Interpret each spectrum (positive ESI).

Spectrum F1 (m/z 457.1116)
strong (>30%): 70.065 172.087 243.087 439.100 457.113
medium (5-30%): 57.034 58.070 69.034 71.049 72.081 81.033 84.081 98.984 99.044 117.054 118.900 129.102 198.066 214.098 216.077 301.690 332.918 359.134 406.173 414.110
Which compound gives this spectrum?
Tentative: flavin mononucleotide (C17H21N4O9P, [M+H]+), Cc1cc2nc3c(=O)[nH]c(=O)nc-3n(CC(O)C(O)C(O)COP(=O)(O)O)c2cc1C, or a close isomer. Class: Nucleosides, nucleotides, and analogues / Flavin nucleotides. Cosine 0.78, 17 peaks. Elutes at 3.5 min.
Annotated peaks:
- 57.034 C3H5O+
- 69.034 C4H5O+
- 70.065 C4H8N+
- 71.049 C4H7O+
- 72.081 C4H10N+
- 81.033 C5H5O+
- 84.081 C5H10N+
- 98.984 H4O4P+
- 99.044 C5H7O2+
- 117.054 C5H9O3+
- 172.087 C10H10N3+
- 214.098 C12H12N3O+
- 216.077 C11H10N3O2+
- 243.087 C12H11N4O2+
- 359.134 C17H19N4O5+
- 439.100 C17H20N4O8P+
- 457.113 C17H22N4O9P+ (precursor)

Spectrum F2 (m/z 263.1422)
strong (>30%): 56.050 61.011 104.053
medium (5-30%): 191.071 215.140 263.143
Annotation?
Ion C11H23N2O3S+, likely [M+H]+ of C11H22N2O3S; structure open. Likely class: Carboxylic acids and derivatives. Confidence 0.99. Elutes at 3.6 min.
Structure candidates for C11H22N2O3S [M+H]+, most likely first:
- methionylisoleucine, CCC(C)C(NC(=O)C(N)CCSC)C(=O)O, p=0.30
- Met-Leu, CSCCC(N)C(=O)NC(CC(C)C)C(=O)O, p=0.17
- none of these, p=0.53
Annotated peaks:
- 56.050 C3H6N+
- 61.011 C2H5S+
- 104.053 C4H10NS+
- 215.140 C10H19N2O3+
- 263.143 C11H23N2O3S+ (precursor)

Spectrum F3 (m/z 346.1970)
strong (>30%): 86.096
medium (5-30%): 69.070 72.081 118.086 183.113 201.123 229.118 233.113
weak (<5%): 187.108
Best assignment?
Ion C15H28N3O6+, likely [M+H]+ of C15H27N3O6; structure open. Likely class: Polypeptides. Confidence 1.00. Elutes at 3.6 min.
Structure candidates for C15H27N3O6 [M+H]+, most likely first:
- Ile-Asp-Val, CCC(C)C(N)C(=O)NC(CC(=O)O)C(=O)NC(C(=O)O)C(C)C, p=0.48
- Leu-Asp-Val, CC(C)CC(N)C(=O)NC(CC(=O)O)C(=O)NC(C(=O)O)C(C)C, p=0.17
- none of these, p=0.35
Annotated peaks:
- 69.070 C5H9+
- 72.081 C4H10N+
- 86.096 C5H12N+
- 118.086 C5H12NO2+
- 183.113 C9H15N2O2+
- 187.108 C8H15N2O3+
- 201.123 C9H17N2O3+
- 229.118 C10H17N2O4+
- 233.113 C9H17N2O5+

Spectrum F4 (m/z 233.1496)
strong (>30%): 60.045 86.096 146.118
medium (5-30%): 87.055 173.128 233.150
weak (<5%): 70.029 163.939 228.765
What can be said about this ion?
Ion C10H21N2O4+, likely [M+H]+ of C10H20N2O4; structure open. Likely class: Carboxylic acids and derivatives. Confidence 0.99. Elutes at 3.7 min.
Structure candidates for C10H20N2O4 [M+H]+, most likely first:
- CCC(C)C(NC(=O)C(N)CO)C(=O)OC (in silico), p=0.12
- none of these, p=0.88
Annotated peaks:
- 60.045 C2H6NO+
- 70.029 C3H4NO+
- 86.096 C5H12N+
- 87.055 C3H7N2O+
- 146.118 C7H16NO2+
- 173.128 C8H17N2O2+
- 233.150 C10H21N2O4+ (precursor)

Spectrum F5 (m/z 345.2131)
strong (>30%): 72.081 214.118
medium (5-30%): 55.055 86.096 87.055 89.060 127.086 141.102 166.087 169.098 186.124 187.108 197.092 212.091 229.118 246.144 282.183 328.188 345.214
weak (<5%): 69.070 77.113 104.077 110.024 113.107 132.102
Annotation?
Ion C15H29N4O5+, likely [M+H]+ of C15H28N4O5; structure open. Confidence 0.89. Elutes at 3.7 min.
Structure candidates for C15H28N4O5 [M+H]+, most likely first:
- Val-Asn-Ile, CCC(C)C(NC(=O)C(CC(N)=O)NC(=O)C(N)C(C)C)C(=O)O, p=0.19
- Val-Asn-Leu, CC(C)CC(NC(=O)C(CC(N)=O)NC(=O)C(N)C(C)C)C(=O)O, p=0.05
- none of these, p=0.76
Annotated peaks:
- 55.055 C4H7+
- 72.081 C4H10N+
- 86.096 C5H12N+
- 87.055 C3H7N2O+
- 89.060 C4H9O2+
- 110.024 C5H4NO2+
- 113.107 C6H13N2+
- 127.086 C6H11N2O+
- 132.102 C6H14NO2+
- 141.102 C7H13N2O+
- 166.087 C9H12NO2+
- 169.098 C8H13N2O2+
- 186.124 C8H16N3O2+
- 187.108 C8H15N2O3+
- 197.092 C9H13N2O3+
- 212.091 C10H14NO4+
- 214.118 C9H16N3O3+
- 229.118 C10H17N2O4+
- 246.144 C10H20N3O4+
- 345.214 C15H29N4O5+ (precursor)

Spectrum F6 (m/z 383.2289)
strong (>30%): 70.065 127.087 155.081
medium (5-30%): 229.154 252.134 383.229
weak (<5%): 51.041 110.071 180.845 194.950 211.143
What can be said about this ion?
Ion C18H31N4O5+, likely [M+H]+ of C18H30N4O5; structure open. Likely class: Polypeptides. Confidence 1.00. Elutes at 3.7 min.
Structure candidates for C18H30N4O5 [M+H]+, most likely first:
- CC(C)CC(NC(=O)C1CCCN1C(=O)C1CCCN1C(=O)CN)C(=O)O (in silico), p=0.10
- CCC(C)C(NC(=O)C1CCCN1C(=O)C1CCCN1C(=O)CN)C(=O)O (in silico), p=0.06
- none of these, p=0.84
Annotated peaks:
- 70.065 C4H8N+
- 110.071 C5H8N3+
- 127.087 C6H11N2O+
- 155.081 C7H11N2O2+
- 229.154 C11H21N2O3+
- 252.134 C12H18N3O3+
- 383.229 C18H31N4O5+ (precursor)

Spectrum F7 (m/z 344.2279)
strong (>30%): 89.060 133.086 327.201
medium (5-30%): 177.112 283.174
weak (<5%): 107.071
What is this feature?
[M+NH4]+ of C14H30O8: heptaethylene glycol, OCCOCCOCCOCCOCCOCCOCCO. Likely class: Organooxygen compounds. Confidence 0.96. Elutes at 3.7 min.
Structure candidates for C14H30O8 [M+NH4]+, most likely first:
- heptaethylene glycol, OCCOCCOCCOCCOCCOCCOCCO, p=0.96
- none of these, p=0.04
Annotated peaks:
- 89.060 C4H9O2+ (*CCOCCO)
- 107.071 C4H11O3+ (*OCCOCCO)
- 133.086 C6H13O3+ (*CCOCCOCCO)
- 177.112 C8H17O4+ (*CCOCCOCCOCCO)
- 283.174 C12H27O7+ (*OCCOCCOCCOCCOCCOCCO)
- 327.201 C14H31O8+

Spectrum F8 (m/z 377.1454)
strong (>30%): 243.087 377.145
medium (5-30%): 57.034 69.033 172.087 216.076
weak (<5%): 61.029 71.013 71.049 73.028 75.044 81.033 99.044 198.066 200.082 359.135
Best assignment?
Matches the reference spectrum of Riboflavin. Formula C17H20N4O6, ion [M+H]+, structure Cc1cc2nc3c(=O)[nH]c(=O)nc-3n(CC(O)C(O)C(O)CO)c2cc1C. Class: Organoheterocyclic compounds > Pteridines and derivatives. Elutes at 3.7 min.
Annotated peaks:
- 57.034 C3H5O+
- 61.029 C2H5O2+
- 69.033 C4H5O+
- 71.013 C3H3O2+
- 71.049 C4H7O+
- 73.028 C3H5O2+
- 75.044 C3H7O2+
- 81.033 C5H5O+
- 99.044 C5H7O2+
- 172.087 C10H10N3+
- 198.066 C11H8N3O+
- 200.082 C11H10N3O+
- 216.076 C11H10N3O2+
- 243.087 C12H11N4O2+ (*n1c2nc(=O)[nH]c(=O)c-2nc2cc(C)c(C)cc21)
- 359.135 C17H19N4O5+
- 377.145 C17H21N4O6+ (precursor)

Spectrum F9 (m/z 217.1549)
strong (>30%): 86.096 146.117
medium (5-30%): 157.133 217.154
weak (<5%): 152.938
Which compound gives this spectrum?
Ion C10H21N2O3+, likely [M+H]+ of C10H20N2O3; structure open. Likely class: Carboxylic acids and derivatives. Confidence 0.99. Elutes at 3.8 min.
Annotated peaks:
- 86.096 C5H12N+
- 146.117 C7H16NO2+
- 157.133 C8H17N2O+
- 217.154 C10H21N2O3+ (precursor)

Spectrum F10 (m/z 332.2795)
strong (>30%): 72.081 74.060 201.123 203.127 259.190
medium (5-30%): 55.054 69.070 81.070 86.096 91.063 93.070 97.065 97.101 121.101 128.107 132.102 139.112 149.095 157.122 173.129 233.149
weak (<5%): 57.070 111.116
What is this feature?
Composition C18H38NO4+; not identified further. Likely class: Fatty Acyls. Confidence 1.00. Elutes at 3.8 min.
Annotated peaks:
- 55.054 C4H7+
- 57.070 C4H9+
- 69.070 C5H9+
- 81.070 C6H9+
- 93.070 C7H9+
- 97.065 C6H9O+
- 97.101 C7H13+
- 111.116 C8H15+
- 121.101 C9H13+
- 139.112 C9H15O+
- 149.095 C10H13O+
- 157.122 C9H17O2+
- 203.127 C10H19O4+
- 259.190 C14H27O4+

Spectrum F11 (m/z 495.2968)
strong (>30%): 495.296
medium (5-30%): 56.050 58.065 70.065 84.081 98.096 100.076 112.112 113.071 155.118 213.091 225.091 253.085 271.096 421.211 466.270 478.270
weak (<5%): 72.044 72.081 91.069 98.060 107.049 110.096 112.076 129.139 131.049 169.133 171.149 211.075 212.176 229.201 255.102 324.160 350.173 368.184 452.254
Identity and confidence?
Ion C28H39N4O4+, likely [M+H]+ of C28H38N4O4; structure open. Likely class: Macrolactams. Confidence 0.97. Elutes at 3.8 min.
Structure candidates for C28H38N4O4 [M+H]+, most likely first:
- O=C1CC2NCCCNCCCCN(CCCN1)C(=O)CCc1ccc(O)c(c1)Oc1ccc2cc1 (in silico), p=0.17
- O=C1CC2NCCCNCCCCN(CCCN1)C(=O)C(Cc1ccc(O)cc1)c1cc2ccc1O (in silico), p=0.03
- none of these, p=0.80
Annotated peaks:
- 56.050 C3H6N+
- 58.065 C3H8N+
- 70.065 C4H8N+
- 72.044 C3H6NO+
- 72.081 C4H10N+
- 84.081 C5H10N+
- 98.060 C5H8NO+
- 98.096 C6H12N+
- 100.076 C5H10NO+
- 110.096 C7H12N+
- 112.112 C7H14N+
- 113.071 C5H9N2O+
- 129.139 C7H17N2+
- 131.049 C9H7O+
- 155.118 C8H15N2O+
- 169.133 C9H17N2O+
- 171.149 C9H19N2O+
- 211.075 C14H11O2+
- 213.091 C14H13O2+
- 225.091 C15H13O2+
- 229.201 C11H25N4O+
- 253.085 C16H13O3+
- 255.102 C16H15O3+
- 271.096 C16H15O4+
- 324.160 C20H22NO3+
- 350.173 C20H22N4O2+•
- 368.184 C22H26NO4+
- 421.211 C25H29N2O4+
- 452.254 C26H34N3O4+
- 466.270 C27H36N3O4+
- 478.270 C28H36N3O4+
- 495.296 C28H39N4O4+ (precursor)

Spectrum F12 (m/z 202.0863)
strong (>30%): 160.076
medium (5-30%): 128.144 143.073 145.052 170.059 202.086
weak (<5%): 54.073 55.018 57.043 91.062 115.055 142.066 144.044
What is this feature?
Composition C12H12NO2+; not identified further. Likely class: Indoles and derivatives. Confidence 1.00. Elutes at 3.8 min.
Annotated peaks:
- 115.055 C9H7+
- 142.066 C10H8N+
- 143.073 C10H9N+•
- 144.044 C9H6NO+
- 160.076 C10H10NO+
- 170.059 C11H8NO+
- 202.086 C12H12NO2+ (precursor)

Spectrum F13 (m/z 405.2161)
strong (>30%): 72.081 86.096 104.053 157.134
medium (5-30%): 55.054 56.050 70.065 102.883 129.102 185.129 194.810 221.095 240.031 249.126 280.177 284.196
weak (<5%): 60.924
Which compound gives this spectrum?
Ion C17H33N4O5S+, likely [M+H]+ of C17H32N4O5S; structure open. Likely class: Polypeptides. Confidence 0.99. Elutes at 3.8 min.
Annotated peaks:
- 55.054 C4H7+
- 56.050 C3H6N+
- 70.065 C4H8N+
- 72.081 C4H10N+
- 86.096 C5H12N+
- 104.053 C4H10NS+
- 129.102 C6H13N2O+
- 157.134 C8H17N2O+
- 185.129 C9H17N2O2+
- 249.126 C10H21N2O3S+
- 284.196 C14H26N3O3+

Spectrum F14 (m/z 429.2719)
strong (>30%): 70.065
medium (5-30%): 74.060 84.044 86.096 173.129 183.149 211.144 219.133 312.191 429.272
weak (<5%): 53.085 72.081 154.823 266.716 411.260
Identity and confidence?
Ion C20H37N4O6+, likely [M+H]+ of C20H36N4O6; structure open. Likely class: Polypeptides. Confidence 0.95. Elutes at 3.9 min.
Structure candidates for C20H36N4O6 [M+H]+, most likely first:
- CCC(C)C(NC(=O)C1CCCN1C(=O)C(N)C(C)C)C(=O)NC(C(=O)O)C(C)O (in silico), p=0.08
- CC(C)CC(NC(=O)C1CCCN1C(=O)C(N)C(C)C)C(=O)NC(C(=O)O)C(C)O (in silico), p=0.04
- none of these, p=0.88
Annotated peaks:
- 70.065 C4H8N+
- 72.081 C4H10N+
- 74.060 C3H8NO+
- 84.044 C4H6NO+
- 86.096 C5H12N+
- 173.129 C8H17N2O2+
- 183.149 C10H19N2O+
- 211.144 C11H19N2O2+
- 219.133 C9H19N2O4+
- 312.191 C15H26N3O4+
- 411.260 C20H35N4O5+
- 429.272 C20H37N4O6+ (precursor)

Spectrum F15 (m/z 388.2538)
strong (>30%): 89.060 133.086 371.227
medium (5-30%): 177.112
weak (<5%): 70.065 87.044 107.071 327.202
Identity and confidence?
[M+NH4]+ of C16H34O9: Octaethylene glycol, OCCOCCOCCOCCOCCOCCOCCOCCO. Likely class: Organooxygen compounds. Confidence 0.91. Elutes at 3.9 min.
Structure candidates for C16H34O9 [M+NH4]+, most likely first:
- Octaethylene glycol, OCCOCCOCCOCCOCCOCCOCCOCCO, p=0.91
- none of these, p=0.09
Annotated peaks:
- 89.060 C4H9O2+ (*CCOCCO)
- 133.086 C6H13O3+ (*CCOCCOCCO)
- 177.112 C8H17O4+ (*CCOCCOCCOCCO)
- 371.227 C16H35O9+

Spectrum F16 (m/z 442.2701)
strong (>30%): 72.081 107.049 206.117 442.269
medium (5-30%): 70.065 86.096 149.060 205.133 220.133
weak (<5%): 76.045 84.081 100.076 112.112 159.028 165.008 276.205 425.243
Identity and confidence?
Ion C25H36N3O4+, likely [M+H]+ of C25H35N3O4; structure open. Likely class: Phenols. Confidence 0.98. Elutes at 3.9 min.
Structure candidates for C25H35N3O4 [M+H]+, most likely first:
- NCCCCN(CCCNC(=O)CCc1ccc(O)cc1)C(=O)CCc1ccc(O)cc1 (in silico), p=0.17
- O=C(CCc1ccc(O)cc1)NCCCCNCCCNC(=O)CCc1ccc(O)cc1 (in silico), p=0.03
- none of these, p=0.80
Annotated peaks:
- 70.065 C4H8N+
- 72.081 C4H10N+
- 84.081 C5H10N+
- 86.096 C5H12N+
- 100.076 C5H10NO+
- 107.049 C7H7O+
- 112.112 C7H14N+
- 149.060 C9H9O2+
- 205.133 C12H17N2O+
- 206.117 C12H16NO2+
- 220.133 C13H18NO2+
- 425.243 C25H33N2O4+
- 442.269 C25H36N3O4+ (precursor)

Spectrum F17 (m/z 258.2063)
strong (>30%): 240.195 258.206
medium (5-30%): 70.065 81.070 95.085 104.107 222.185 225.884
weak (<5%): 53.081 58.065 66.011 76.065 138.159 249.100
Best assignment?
Ion C14H28NO3+, likely [M+H]+ of C14H27NO3; structure open. Confidence 0.93. Elutes at 3.9 min.
Structure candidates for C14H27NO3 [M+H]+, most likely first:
- CC1NC(CCCCCCCC(=O)O)CCC1O, p=0.46
- none of these, p=0.54
Annotated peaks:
- 58.065 C3H8N+
- 70.065 C4H8N+
- 81.070 C6H9+
- 95.085 C7H11+
- 104.107 C5H14NO+
- 222.185 C14H24NO+
- 240.195 C14H26NO2+
- 258.206 C14H28NO3+ (precursor)

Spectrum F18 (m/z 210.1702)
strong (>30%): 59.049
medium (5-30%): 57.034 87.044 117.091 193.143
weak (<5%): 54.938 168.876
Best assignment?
Ion C9H24NO4+, likely [M+NH4]+ of C9H20O4; structure open. Likely class: Organooxygen compounds. Confidence 0.98. Elutes at 3.9 min.
Structure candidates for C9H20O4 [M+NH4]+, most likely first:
- 1-[2-(2-hydroxypropoxy)propoxy]propan-2-ol, CC(O)COCC(C)OCC(C)O, p=0.14
- 3-[3-(3-hydroxypropoxy)propoxy]propan-1-ol, OCCCOCCCOCCCO, p=0.12
- 2-[2-(2-hydroxypropoxy)propoxy]propan-1-ol, CC(O)COC(C)COC(C)CO, p=0.07
- none of these, p=0.67
Annotated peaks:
- 57.034 C3H5O+
- 59.049 C3H7O+
- 87.044 C4H7O2+
- 117.091 C6H13O2+
- 193.143 C9H21O4+

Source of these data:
Source: Mus musculus
Instrument: Q Exactive
Genotype: Baat knockout
Extract: 70% methanol
Material: feces
Dataset: BAAT knockout mouse metabolome
Keywords: Mouse, bile acid, BAAT
